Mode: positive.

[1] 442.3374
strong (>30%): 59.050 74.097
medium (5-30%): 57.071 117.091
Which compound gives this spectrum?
Composition C21H48NO8+; not identified further. Class: Organooxygen compounds. (p = 0.93). Retention time: 6.3 min.
Fragment ions: 117.091: C6H13O2+; 59.050: C3H7O+; 57.071: C4H9+

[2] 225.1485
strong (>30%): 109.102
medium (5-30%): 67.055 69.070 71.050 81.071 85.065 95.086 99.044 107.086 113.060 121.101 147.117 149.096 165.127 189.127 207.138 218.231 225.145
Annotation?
Likely formula C13H20O3 ([M+H]+, ion C13H21O3+). (p = 0.89). Retention time: 6.3 min.
Fragment ions: 189.127: C13H17O+ (2 H2O lost); 165.127: C11H17O+ (C2H4O2 lost); 149.096: C10H13O+ (C3H8O2 lost); 147.117: C11H15+ (C2H6O3 lost); 121.101: C9H13+; 113.060: C6H9O2+; 109.102: C8H13+; 107.086: C8H11+; 99.044: C5H7O2+; 95.086: C7H11+; 85.065: C5H9O+; 81.071: C6H9+; 71.050: C4H7O+; 69.070: C5H9+; 67.055: C5H7+

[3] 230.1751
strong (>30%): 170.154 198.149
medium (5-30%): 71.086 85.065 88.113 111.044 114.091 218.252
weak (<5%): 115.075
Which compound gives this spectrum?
Likely formula C12H23NO3 ([M+H]+, ion C12H24NO3+). Class: Fatty Acyls. (p = 0.99). Retention time: 6.4 min.
Fragment ions: 198.149: C11H20NO2+ (CH4O lost); 170.154: C10H20NO+ (C2H4O2 lost); 115.075: C6H11O2+; 114.091: C6H12NO+; 111.044: C6H7O2+; 88.113: C5H14N+; 85.065: C5H9O+; 71.086: C5H11+

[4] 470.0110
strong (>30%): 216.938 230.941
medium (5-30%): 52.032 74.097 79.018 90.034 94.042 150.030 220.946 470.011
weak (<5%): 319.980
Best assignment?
[M]+ of Iodonitrotetrazolium (C19H13IN5O2); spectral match. O=[N+]([O-])c1ccc(-[n+]2nc(-c3ccccc3)nn2-c2ccc(I)cc2)cc1. Class: Azoles. Retention time: 6.6 min.

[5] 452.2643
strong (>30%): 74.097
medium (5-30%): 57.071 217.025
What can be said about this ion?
Unassigned. Retention time: 6.7 min.

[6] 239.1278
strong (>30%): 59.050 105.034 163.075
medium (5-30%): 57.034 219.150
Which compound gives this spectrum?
Likely formula C13H18O4 ([M+H]+, ion C13H19O4+). (p = 0.95). Retention time: 6.8 min.
Fragment ions: 163.075: C10H11O2+ (C3H8O2 lost); 105.034: C7H5O+; 59.050: C3H7O+; 57.034: C3H5O+
Possible structures for C13H18O4 [M+H]+ (probability): 2-[2-(2-methoxyethoxy)ethoxy]-1-phenylethanone, COCCOCCOCC(=O)c1ccccc1: 0.14; 1-(2-hydroxypropoxy)propan-2-yl benzoate, CC(O)COCC(C)OC(=O)c1ccccc1: 0.09; something else: 0.77

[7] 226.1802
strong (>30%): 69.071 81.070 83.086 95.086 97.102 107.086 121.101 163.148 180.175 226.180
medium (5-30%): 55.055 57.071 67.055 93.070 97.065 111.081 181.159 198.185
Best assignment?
Composition C13H24NO2+; not identified further. (p = 1.00). Retention time: 6.8 min.
Fragment ions: 226.180: precursor; 198.185: C12H24NO+ (CO lost); 181.159: C12H21O+ (CH3NO lost); 180.175: C12H22N+ (CH2O2 lost); 163.148: C12H19+ (CH5NO2 lost); 121.101: C9H13+; 111.081: C7H11O+; 107.086: C8H11+; 97.102: C7H13+; 97.065: C6H9O+; 95.086: C7H11+; 93.070: C7H9+; 83.086: C6H11+; 81.070: C6H9+; 69.071: C5H9+; 67.055: C5H7+; 57.071: C4H9+; 55.055: C4H7+
Possible structures (probability): 13-amino-13-oxotridecanoic acid, NC(=O)CCCCCCCCCCCC(=O)O as [M+H-H2O]+ (in silico): 0.09; azacyclotetradecane-2,14-dione, O=C1CCCCCCCCCCCC(=O)N1 as [M+H]+: 0.03; 12-(methylamino)-12-oxododecanoic acid, CNC(=O)CCCCCCCCCCC(=O)O as [M+H-H2O]+: 0.03; something else: 0.85

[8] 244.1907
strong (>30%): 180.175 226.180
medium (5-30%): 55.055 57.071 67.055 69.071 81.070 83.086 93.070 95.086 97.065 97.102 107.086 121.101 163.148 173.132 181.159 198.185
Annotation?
Likely formula C13H25NO3 ([M+H]+, ion C13H26NO3+). Class: Fatty Acyls. (p = 0.98). Retention time: 6.8 min.
Fragment ions: 226.180: C13H24NO2+ (H2O lost); 198.185: C12H24NO+ (CH2O2 lost); 181.159: C12H21O+ (CH5NO2 lost); 180.175: C12H22N+ (CH2O2 + H2O lost); 173.132: C13H17+ (H9NO3 lost); 163.148: C12H19+ (CH7NO3 lost); 121.101: C9H13+; 107.086: C8H11+; 97.102: C7H13+; 97.065: C6H9O+; 95.086: C7H11+; 93.070: C7H9+; 83.086: C6H11+; 81.070: C6H9+; 69.071: C5H9+; 67.055: C5H7+; 57.071: C4H9+; 55.055: C4H7+
Possible structures for C13H25NO3 [M+H]+ (probability): 13-amino-13-oxotridecanoic acid, NC(=O)CCCCCCCCCCCC(=O)O (in silico): 0.21; something else: 0.79

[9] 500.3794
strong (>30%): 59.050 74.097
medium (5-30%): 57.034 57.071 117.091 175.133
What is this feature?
Composition C24H54NO9+; not identified further. Class: Organooxygen compounds. (p = 0.97). Retention time: 6.9 min.
Fragment ions: 175.133: C9H19O3+; 117.091: C6H13O2+; 59.050: C3H7O+; 57.071: C4H9+; 57.034: C3H5O+

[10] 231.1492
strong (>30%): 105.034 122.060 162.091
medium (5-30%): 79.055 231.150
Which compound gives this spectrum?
Likely formula C14H18N2O ([M+H]+, ion C14H19N2O+). Class: Benzene and substituted derivatives. (p = 0.96). Retention time: 6.9 min.
Fragment ions: 231.150: precursor; 162.091: C10H12NO+ (C4H7N lost); 122.060: C7H8NO+; 105.034: C7H5O+; 79.055: C6H7+

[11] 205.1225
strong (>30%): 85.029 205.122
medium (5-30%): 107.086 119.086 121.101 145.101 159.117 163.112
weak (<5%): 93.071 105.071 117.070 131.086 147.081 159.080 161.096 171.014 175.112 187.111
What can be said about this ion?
Composition C13H17O2+; not identified further. (p = 1.00). Retention time: 7.1 min.
Fragment ions: 205.122: precursor; 175.112: C12H15O+ (CH2O lost); 163.112: C11H15O+ (C2H2O lost); 161.096: C11H13O+ (C2H4O lost); 159.117: C12H15+ (CH2O2 lost); 159.080: C11H11O+ (C2H6O lost); 147.081: C10H11O+ (C3H6O lost); 145.101: C11H13+ (C2H4O2 lost); 131.086: C10H11+ (C3H6O2 lost); 121.101: C9H13+ (C4H4O2 lost); 119.086: C9H11+ (C4H6O2 lost); 117.070: C9H9+ (C4H8O2 lost); 107.086: C8H11+ (C5H6O2 lost); 105.071: C8H9+; 93.071: C7H9+; 85.029: C4H5O2+

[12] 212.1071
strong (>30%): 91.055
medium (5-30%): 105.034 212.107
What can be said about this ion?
Composition C14H14NO+; not identified further. Class: Benzene and substituted derivatives. (p = 1.00). Retention time: 7.1 min.
Fragment ions: 212.107: precursor; 105.034: C7H5O+; 91.055: C7H7+

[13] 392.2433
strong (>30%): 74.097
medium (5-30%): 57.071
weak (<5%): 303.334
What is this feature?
Composition C22H34NO5+; not identified further. (p = 0.93). Retention time: 7.2 min.
Fragment ions: 74.097: C4H12N+; 57.071: C4H9+

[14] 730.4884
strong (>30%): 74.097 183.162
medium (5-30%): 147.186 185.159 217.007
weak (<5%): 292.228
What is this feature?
No confident match or formula. Retention time: 7.3 min.

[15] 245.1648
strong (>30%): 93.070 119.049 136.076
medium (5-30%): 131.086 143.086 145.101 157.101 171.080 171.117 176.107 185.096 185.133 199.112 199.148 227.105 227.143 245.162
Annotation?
Composition C15H21N2O+; not identified further. (p = 0.91). Retention time: 7.3 min.
Fragment ions: 199.112: C14H15O+ (CH6N2 lost); 185.133: C14H17+ (CH4N2O lost); 176.107: C11H14NO+ (C4H7N lost); 171.117: C13H15+ (C2H6N2O lost); 171.080: C12H11O+ (C3H10N2 lost); 157.101: C12H13+ (C3H8N2O lost); 145.101: C11H13+; 143.086: C11H11+; 136.076: C8H10NO+; 131.086: C10H11+; 119.049: C8H7O+; 93.070: C7H9+

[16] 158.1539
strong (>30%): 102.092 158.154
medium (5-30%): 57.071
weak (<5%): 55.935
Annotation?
Likely formula C9H19NO ([M+H]+, ion C9H20NO+). (p = 0.96). Retention time: 7.3 min.
Fragment ions: 158.154: precursor; 102.092: C5H12NO+ (C4H8 lost); 57.071: C4H9+

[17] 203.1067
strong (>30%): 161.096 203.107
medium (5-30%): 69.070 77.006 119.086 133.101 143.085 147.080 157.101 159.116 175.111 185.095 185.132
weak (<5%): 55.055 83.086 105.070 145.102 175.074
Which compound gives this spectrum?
Composition C13H15O2+; not identified further. (p = 1.00). Retention time: 7.3 min.
Fragment ions: 203.107: precursor; 175.111: C12H15O+ (CO lost); 161.096: C11H13O+ (C2H2O lost); 159.116: C12H15+ (CO2 lost); 157.101: C12H13+ (CH2O2 lost); 147.080: C10H11O+ (C3H4O lost); 145.102: C11H13+ (C2H2O2 lost); 143.085: C11H11+ (C2H4O2 lost); 133.101: C10H13+ (C3H2O2 lost); 119.086: C9H11+ (C4H4O2 lost); 105.070: C8H9+ (C5H6O2 lost); 83.086: C6H11+; 69.070: C5H9+; 55.055: C4H7+

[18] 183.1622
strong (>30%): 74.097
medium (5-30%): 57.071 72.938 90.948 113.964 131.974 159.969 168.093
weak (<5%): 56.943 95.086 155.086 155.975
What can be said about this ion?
No confident match or formula. Retention time: 7.3 min.

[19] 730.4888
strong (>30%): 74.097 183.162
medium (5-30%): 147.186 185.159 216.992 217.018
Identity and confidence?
Unknown. Retention time: 7.4 min.

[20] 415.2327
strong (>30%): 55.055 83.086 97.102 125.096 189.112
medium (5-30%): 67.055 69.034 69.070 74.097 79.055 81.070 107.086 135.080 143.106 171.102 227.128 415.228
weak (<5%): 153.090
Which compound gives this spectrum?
Composition C21H35O8+; not identified further. (p = 0.94). Retention time: 7.5 min.
Fragment ions: 189.112: C9H17O4+; 171.102: C9H15O3+; 135.080: C9H11O+; 125.096: C8H13O+; 107.086: C8H11+; 97.102: C7H13+; 83.086: C6H11+; 81.070: C6H9+; 79.055: C6H7+; 69.070: C5H9+; 69.034: C4H5O+; 67.055: C5H7+; 55.055: C4H7+

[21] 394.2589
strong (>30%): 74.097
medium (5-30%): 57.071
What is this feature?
Composition C22H36NO5+; not identified further. (p = 0.98). Retention time: 7.5 min.
Fragment ions: 74.097: C4H12N+; 57.071: C4H9+

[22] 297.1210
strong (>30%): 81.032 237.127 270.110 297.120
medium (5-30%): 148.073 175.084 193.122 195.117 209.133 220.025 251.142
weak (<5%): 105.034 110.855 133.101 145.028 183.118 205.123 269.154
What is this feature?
No confident match or formula. Retention time: 7.5 min.

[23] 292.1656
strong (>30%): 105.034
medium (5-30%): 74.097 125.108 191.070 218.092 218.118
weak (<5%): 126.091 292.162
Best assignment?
Best ion formula, uncertain: C15H22N3O3+. (p = 0.56). Retention time: 7.5 min.
Fragment ions: 218.118: C13H16NO2+ (C2H6N2O lost); 191.070: C11H11O3+; 126.091: C7H12NO+; 125.108: C7H13N2+; 105.034: C7H5O+; 74.097: C4H12N+

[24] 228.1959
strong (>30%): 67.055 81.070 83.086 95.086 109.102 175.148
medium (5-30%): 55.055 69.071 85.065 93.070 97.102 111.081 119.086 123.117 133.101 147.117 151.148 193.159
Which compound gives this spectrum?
Composition C13H26NO2+; not identified further. Class: Fatty Acyls. (p = 1.00). Retention time: 7.5 min.
Fragment ions: 193.159: C13H21O+ (H2O + NH3 lost); 175.148: C13H19+ (2 H2O + NH3 lost); 151.148: C11H19+ (C2H7NO2 lost); 147.117: C11H15+ (C2H11NO2 lost); 133.101: C10H13+ (C3H13NO2 lost); 123.117: C9H15+; 119.086: C9H11+; 111.081: C7H11O+; 109.102: C8H13+; 97.102: C7H13+; 95.086: C7H11+; 93.070: C7H9+; 85.065: C5H9O+; 83.086: C6H11+; 81.070: C6H9+; 69.071: C5H9+; 67.055: C5H7+; 55.055: C4H7+

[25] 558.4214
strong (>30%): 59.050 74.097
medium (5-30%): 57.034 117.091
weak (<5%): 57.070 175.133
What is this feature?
Composition C27H60NO10+; not identified further. Class: Organooxygen compounds. (p = 0.97). Retention time: 7.6 min.
Fragment ions: 175.133: C9H19O3+; 117.091: C6H13O2+; 59.050: C3H7O+; 57.070: C4H9+; 57.034: C3H5O+

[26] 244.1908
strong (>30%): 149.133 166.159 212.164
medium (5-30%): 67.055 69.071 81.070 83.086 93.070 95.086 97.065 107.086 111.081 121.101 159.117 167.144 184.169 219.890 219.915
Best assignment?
Likely formula C13H25NO3 ([M+H]+, ion C13H26NO3+). Class: Fatty Acyls. (p = 0.97). Retention time: 7.6 min.
Fragment ions: 212.164: C12H22NO2+ (CH4O lost); 167.144: C11H19O+ (C2H7NO2 lost); 166.159: C11H20N+ (C2H6O3 lost); 159.117: C12H15+ (CH11NO3 lost); 149.133: C11H17+ (C2H9NO3 lost); 121.101: C9H13+; 111.081: C7H11O+; 107.086: C8H11+; 97.065: C6H9O+; 95.086: C7H11+; 93.070: C7H9+; 83.086: C6H11+; 81.070: C6H9+; 69.071: C5H9+; 67.055: C5H7+

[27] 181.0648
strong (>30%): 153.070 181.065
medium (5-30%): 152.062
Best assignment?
Composition C13H9O+; not identified further. (p = 1.00). Retention time: 7.6 min.
Fragment ions: 181.065: precursor; 153.070: C12H9+ (CO lost); 152.062: C12H8+•
Possible structures (probability): Fluorenone, O=C1c2ccccc2-c2ccccc21 as [M+H]+: 0.30; 2-phenylbenzoic acid, O=C(O)c1ccccc1-c1ccccc1 as [M+H-H2O]+: 0.03; something else: 0.67

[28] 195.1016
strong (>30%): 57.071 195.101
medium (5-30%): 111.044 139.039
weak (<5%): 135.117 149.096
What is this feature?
Likely formula C11H14O3 ([M+H]+, ion C11H15O3+). (p = 0.94). Retention time: 7.6 min.
Fragment ions: 195.101: precursor; 149.096: C10H13O+ (CH2O2 lost); 139.039: C7H7O3+ (C4H8 lost); 111.044: C6H7O2+ (C5H8O lost); 57.071: C4H9+

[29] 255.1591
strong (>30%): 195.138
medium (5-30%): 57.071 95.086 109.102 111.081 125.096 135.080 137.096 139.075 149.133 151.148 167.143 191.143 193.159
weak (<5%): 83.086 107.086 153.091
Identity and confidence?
Likely formula C14H22O4 ([M+H]+, ion C14H23O4+). (p = 0.91). Retention time: 7.7 min.
Fragment ions: 195.138: C12H19O2+ (C2H4O2 lost); 193.159: C13H21O+ (CH2O3 lost); 191.143: C13H19O+ (CH2O2 + H2O lost); 167.143: C11H19O+ (C3H4O3 lost); 153.091: C9H13O2+; 151.148: C11H19+; 149.133: C11H17+; 139.075: C8H11O2+; 137.096: C9H13O+; 135.080: C9H11O+; 125.096: C8H13O+; 111.081: C7H11O+; 109.102: C8H13+; 107.086: C8H11+; 95.086: C7H11+; 83.086: C6H11+; 57.071: C4H9+

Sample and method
Source given for the study: environmental samples
Instrument: Q Exactive
Preparation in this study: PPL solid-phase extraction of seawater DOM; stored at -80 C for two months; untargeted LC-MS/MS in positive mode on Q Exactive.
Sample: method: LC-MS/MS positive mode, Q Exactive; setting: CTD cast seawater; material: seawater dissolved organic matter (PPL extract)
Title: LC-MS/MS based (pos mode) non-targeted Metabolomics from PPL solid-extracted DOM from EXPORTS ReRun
